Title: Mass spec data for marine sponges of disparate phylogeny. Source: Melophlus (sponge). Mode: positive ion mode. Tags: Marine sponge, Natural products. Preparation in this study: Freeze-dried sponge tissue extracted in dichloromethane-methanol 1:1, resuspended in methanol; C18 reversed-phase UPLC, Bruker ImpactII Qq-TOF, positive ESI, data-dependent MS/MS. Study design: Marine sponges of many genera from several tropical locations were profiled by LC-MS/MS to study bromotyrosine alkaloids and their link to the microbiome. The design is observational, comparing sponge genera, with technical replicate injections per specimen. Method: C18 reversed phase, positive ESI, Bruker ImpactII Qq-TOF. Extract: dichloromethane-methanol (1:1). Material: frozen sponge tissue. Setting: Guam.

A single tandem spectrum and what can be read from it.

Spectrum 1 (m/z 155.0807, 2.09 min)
95.060 4 C5H7N2+
109.076 34 C6H9N2+
110.083 20
155.081 100 C7H11N2O2+ (precursor)
What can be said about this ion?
Ion C7H11N2O2+, likely [M+H]+ of C7H10N2O2; structure open. (p = 0.95)
